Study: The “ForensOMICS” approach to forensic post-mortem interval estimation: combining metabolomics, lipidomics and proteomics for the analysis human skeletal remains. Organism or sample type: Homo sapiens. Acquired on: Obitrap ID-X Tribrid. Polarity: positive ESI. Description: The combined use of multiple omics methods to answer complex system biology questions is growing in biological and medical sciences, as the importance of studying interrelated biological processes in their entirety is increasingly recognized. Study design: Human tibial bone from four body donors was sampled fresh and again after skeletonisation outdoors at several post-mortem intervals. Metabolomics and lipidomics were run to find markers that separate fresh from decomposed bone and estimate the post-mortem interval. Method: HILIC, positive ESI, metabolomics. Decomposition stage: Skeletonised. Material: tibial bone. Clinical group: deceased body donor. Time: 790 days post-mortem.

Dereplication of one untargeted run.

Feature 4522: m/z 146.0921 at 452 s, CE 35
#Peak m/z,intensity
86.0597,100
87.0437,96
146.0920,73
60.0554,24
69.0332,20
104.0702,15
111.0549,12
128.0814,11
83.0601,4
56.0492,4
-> C5H11N3O2, seen as [M+H]+. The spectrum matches 4-guanidinobutanoic acid, NC(N)=NCCCC(=O)O (MSI level 2).
Assigned peaks: 146.0920: C5H12N3O2+ precursor; 128.0814: C5H10N3O+; 111.0549: C5H7N2O+; 104.0702: C4H10NO2+; 87.0437: C4H7O2+ (*CCCC(=O)O); 86.0597: C4H8NO+; 83.0601: C4H7N2+; 69.0332: C4H5O+; 56.0492: C3H6N+

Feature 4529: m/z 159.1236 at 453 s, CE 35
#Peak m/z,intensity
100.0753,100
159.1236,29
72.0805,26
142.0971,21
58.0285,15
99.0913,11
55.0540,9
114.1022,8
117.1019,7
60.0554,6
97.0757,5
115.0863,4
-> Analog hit: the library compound | CCCCC(=O)NCCCCN=C(N)N | [M+H]+ | delta -56.0626 | -C4H8. Ion C6H15N4O+, neutral C6H14N4O. The link is tentative.
Assigned peaks: 159.1236: C6H15N4O+ precursor; 142.0971: C6H12N3O+; 117.1019: C5H13N2O+; 115.0863: C5H11N2O+; 114.1022: C5H12N3+; 100.0753: C5H10NO+; 99.0913: C5H11N2+; 97.0757: C5H9N2+; 72.0805: C4H10N+; 58.0285: C2H4NO+

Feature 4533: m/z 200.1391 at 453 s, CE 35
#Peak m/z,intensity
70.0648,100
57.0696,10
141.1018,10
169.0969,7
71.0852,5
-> Ion formula C9H18N3O2+; adduct and structure open. Class: Carboxylic acids and derivatives. (p = 1.00).
Assigned peaks: 169.0969: C8H13N2O2+; 141.1018: C7H13N2O+; 71.0852: C5H11+; 70.0648: C4H8N+; 57.0696: C4H9+

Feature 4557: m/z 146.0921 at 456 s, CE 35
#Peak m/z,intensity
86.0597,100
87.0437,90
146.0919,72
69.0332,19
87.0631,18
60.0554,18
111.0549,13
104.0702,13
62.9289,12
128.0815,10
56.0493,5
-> Likely formula C5H11N3O2 ([M+H]+, ion C5H12N3O2+). (p = 0.99).
Structure candidates for C5H11N3O2 [M+H]+, most likely first: 4-guanidinobutanoic acid, NC(N)=NCCCC(=O)O 0.40; 4-(hydrazinylmethylideneamino)butanoic acid, NN=CNCCCC(=O)O 0.09; something else 0.51
Assigned peaks: 146.0919: C5H12N3O2+ precursor; 128.0815: C5H10N3O+; 111.0549: C5H7N2O+; 104.0702: C4H10NO2+; 87.0437: C4H7O2+; 86.0597: C4H8NO+; 69.0332: C4H5O+; 56.0493: C3H6N+

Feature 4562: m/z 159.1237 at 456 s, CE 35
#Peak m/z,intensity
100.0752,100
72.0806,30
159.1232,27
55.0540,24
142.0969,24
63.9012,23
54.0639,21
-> Likely formula C6H14N4O ([M+H]+, ion C6H15N4O+). (p = 0.94).
Structure candidates for C6H14N4O [M+H]+, most likely first: N-[4-(diaminomethylideneamino)butyl]formamide, N=C(N)NCCCCNC=O (in silico) 0.16; N=COCCCCNC(=N)N (in silico) 0.03; something else 0.81
Assigned peaks: 159.1232: C6H15N4O+ precursor; 142.0969: C6H12N3O+; 100.0752: C5H10NO+; 72.0806: C4H10N+; 55.0540: C4H7+

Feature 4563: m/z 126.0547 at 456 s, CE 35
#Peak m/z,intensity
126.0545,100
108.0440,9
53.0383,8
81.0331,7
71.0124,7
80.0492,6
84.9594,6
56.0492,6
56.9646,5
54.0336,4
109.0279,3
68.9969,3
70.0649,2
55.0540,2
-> Ion formula C6H8NO2+; adduct and structure open. (p = 1.00).
Assigned peaks: 126.0545: C6H8NO2+ precursor; 109.0279: C6H5O2+; 108.0440: C6H6NO+; 81.0331: C5H5O+; 80.0492: C5H6N+; 71.0124: C3H3O2+; 70.0649: C4H8N+; 68.9969: C3HO2+; 56.0492: C3H6N+; 55.0540: C4H7+; 54.0336: C3H4N+; 53.0383: C4H5+

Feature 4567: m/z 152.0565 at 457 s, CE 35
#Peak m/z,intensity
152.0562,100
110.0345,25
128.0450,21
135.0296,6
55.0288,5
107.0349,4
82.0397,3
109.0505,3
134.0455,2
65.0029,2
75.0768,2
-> Ion formula C5H6N5O+; adduct and structure open. (p = 1.00).
Assigned peaks: 152.0562: C5H6N5O+ precursor; 135.0296: C5H3N4O+; 134.0455: C5H4N5+; 110.0345: C4H4N3O+; 109.0505: C4H5N4+; 107.0349: C4H3N4+; 82.0397: C3H4N3+; 55.0288: C2H3N2+

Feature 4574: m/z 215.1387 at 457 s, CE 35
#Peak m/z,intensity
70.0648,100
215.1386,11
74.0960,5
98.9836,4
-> Ion formula C10H19N2O3+; adduct and structure open. (p = 0.95).
Assigned peaks: 215.1386: C10H19N2O3+ precursor; 74.0960: C4H12N+; 70.0648: C4H8N+

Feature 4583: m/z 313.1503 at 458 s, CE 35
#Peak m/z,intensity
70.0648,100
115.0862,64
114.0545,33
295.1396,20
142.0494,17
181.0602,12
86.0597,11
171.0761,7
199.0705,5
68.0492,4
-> Likely formula C13H20N4O5 ([M+H]+, ion C13H21N4O5+). (p = 1.00).
Structure candidates for C13H20N4O5 [M+H]+, most likely first: NC(=O)C1CCCN1C(=O)CNC(=O)C1CC(O)CN1C=O (in silico) 0.20; something else 0.80
Assigned peaks: 295.1396: C13H19N4O4+; 199.0705: C8H11N2O4+; 181.0602: C8H9N2O3+; 171.0761: C7H11N2O3+; 142.0494: C6H8NO3+; 115.0862: C5H11N2O+; 114.0545: C5H8NO2+; 86.0597: C4H8NO+; 70.0648: C4H8N+; 68.0492: C4H6N+

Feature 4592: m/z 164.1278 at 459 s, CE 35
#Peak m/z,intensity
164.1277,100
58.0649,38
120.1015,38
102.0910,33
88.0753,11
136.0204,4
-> Ion formula C7H18NO3+; adduct and structure open. (p = 1.00).
Assigned peaks: 164.1277: C7H18NO3+ precursor; 120.1015: C5H14NO2+; 102.0910: C5H12NO+; 88.0753: C4H10NO+; 58.0649: C3H8N+

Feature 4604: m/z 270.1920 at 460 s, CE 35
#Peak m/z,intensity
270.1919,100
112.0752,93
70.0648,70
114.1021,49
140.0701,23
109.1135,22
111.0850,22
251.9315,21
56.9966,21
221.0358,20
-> Likely formula C12H23N5O2 ([M+H]+, ion C12H24N5O2+). (p = 0.95).
Structure candidates for C12H23N5O2 [M+H]+, most likely first: CC(=O)N1CCCC1C(=O)NCCCCNC(=N)N (in silico) 0.14; something else 0.86
Assigned peaks: 270.1919: C12H24N5O2+ precursor; 140.0701: C7H10NO2+; 114.1021: C5H12N3+; 112.0752: C6H10NO+; 70.0648: C4H8N+; 56.9966: C2HO2+

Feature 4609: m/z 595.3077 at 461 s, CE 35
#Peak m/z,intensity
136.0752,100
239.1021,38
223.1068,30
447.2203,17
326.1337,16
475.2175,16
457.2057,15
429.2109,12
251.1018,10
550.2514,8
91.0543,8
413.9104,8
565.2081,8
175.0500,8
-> Likely formula C27H39N5O9 ([M+NH4]+, ion C27H43N6O9+). (p = 0.95).
Assigned peaks: 475.2175: C23H31N4O7+; 447.2203: C19H33N3O9+•; 326.1337: C14H20N3O6+; 251.1018: C12H15N2O4+; 239.1021: C11H15N2O4+; 223.1068: C11H15N2O3+; 175.0500: C9H7N2O2+; 136.0752: C8H10NO+; 91.0543: C7H7+

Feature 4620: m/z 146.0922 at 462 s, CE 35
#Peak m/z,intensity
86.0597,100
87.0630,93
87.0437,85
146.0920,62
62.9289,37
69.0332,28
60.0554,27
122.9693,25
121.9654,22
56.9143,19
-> Likely formula C5H11N3O2 ([M+H]+, ion C5H12N3O2+). (p = 0.96).
Structure candidates for C5H11N3O2 [M+H]+, most likely first: 4-guanidinobutanoic acid, NC(N)=NCCCC(=O)O 0.39; 4-(hydrazinylmethylideneamino)butanoic acid, NN=CNCCCC(=O)O 0.09; something else 0.52
Assigned peaks: 146.0920: C5H12N3O2+ precursor; 87.0437: C4H7O2+; 86.0597: C4H8NO+; 69.0332: C4H5O+

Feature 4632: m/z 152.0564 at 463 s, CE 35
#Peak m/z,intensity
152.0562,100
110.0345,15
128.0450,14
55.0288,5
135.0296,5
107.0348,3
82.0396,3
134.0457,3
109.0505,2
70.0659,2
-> Ion formula C5H6N5O+; adduct and structure open. (p = 1.00).
Assigned peaks: 152.0562: C5H6N5O+ precursor; 135.0296: C5H3N4O+; 134.0457: C5H4N5+; 110.0345: C4H4N3O+; 109.0505: C4H5N4+; 107.0348: C4H3N4+; 82.0396: C3H4N3+; 55.0288: C2H3N2+

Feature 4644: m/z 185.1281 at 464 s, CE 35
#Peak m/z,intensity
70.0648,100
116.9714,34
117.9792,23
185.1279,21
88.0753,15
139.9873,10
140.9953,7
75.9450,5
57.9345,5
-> Likely formula C9H16N2O2 ([M+H]+, ion C9H17N2O2+). Class: Carboxylic acids and derivatives. (p = 0.95).
Structure candidates for C9H16N2O2 [M+H]+, most likely first: morpholin-4-yl(pyrrolidin-2-yl)methanone, O=C(C1CCCN1)N1CCOCC1 0.28; something else 0.72
Assigned peaks: 185.1279: C9H17N2O2+ precursor; 88.0753: C4H10NO+; 70.0648: C4H8N+

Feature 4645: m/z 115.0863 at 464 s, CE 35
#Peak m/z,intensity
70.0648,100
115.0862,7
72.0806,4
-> Ion formula C5H11N2O+; adduct and structure open. May be an in-source fragment. (p = 1.00).
Assigned peaks: 115.0862: C5H11N2O+ precursor; 72.0806: C4H10N+; 70.0648: C4H8N+

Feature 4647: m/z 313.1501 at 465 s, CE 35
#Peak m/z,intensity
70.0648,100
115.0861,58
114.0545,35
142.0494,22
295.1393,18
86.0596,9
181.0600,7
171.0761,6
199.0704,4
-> Ion formula C13H21N4O5+; adduct and structure open. (p = 1.00).
Assigned peaks: 295.1393: C13H19N4O4+; 199.0704: C8H11N2O4+; 181.0600: C8H9N2O3+; 171.0761: C7H11N2O3+; 142.0494: C6H8NO3+; 115.0861: C5H11N2O+; 114.0545: C5H8NO2+; 86.0596: C4H8NO+; 70.0648: C4H8N+

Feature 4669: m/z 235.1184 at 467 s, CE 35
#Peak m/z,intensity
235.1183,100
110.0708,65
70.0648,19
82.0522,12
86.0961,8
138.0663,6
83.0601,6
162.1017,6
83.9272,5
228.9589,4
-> Cyclo(his-pro), C11H14N4O2, [M+H]+, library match (level 2). SMILES O=C1NC(Cc2cnc[nH]2)C(=O)N2CCCC12.
Assigned peaks: 235.1183: C11H15N4O2+ precursor; 162.1017: C9H12N3+; 138.0663: C6H8N3O+; 110.0708: C5H8N3+; 83.0601: C4H7N2+; 70.0648: C4H8N+

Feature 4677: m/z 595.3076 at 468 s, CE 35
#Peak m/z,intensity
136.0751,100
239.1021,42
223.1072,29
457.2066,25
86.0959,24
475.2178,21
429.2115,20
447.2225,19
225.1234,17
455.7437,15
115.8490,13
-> Likely formula C27H39N5O9 ([M+NH4]+, ion C27H43N6O9+). (p = 0.94).
Assigned peaks: 475.2178: C23H31N4O7+; 447.2225: C22H31N4O6+; 225.1234: C11H17N2O3+; 223.1072: C11H15N2O3+; 136.0751: C8H10NO+; 86.0959: C5H12N+

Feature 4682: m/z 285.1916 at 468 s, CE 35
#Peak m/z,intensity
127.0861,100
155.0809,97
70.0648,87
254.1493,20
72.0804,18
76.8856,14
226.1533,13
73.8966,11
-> Likely formula C13H24N4O3 ([M+H]+, ion C13H25N4O3+). (p = 0.97).
Structure candidates for C13H24N4O3 [M+H]+, most likely first: CC(C)CC(NC(=O)C1CCCN1C(=O)CN)C(N)=O (in silico) 0.06; CCC(C)C(NC(=O)C1CCCN1C(=O)CN)C(N)=O (in silico) 0.04; something else 0.90
Assigned peaks: 254.1493: C12H20N3O3+; 226.1533: C11H20N3O2+; 155.0809: C7H11N2O2+; 127.0861: C6H11N2O+; 72.0804: C4H10N+; 70.0648: C4H8N+
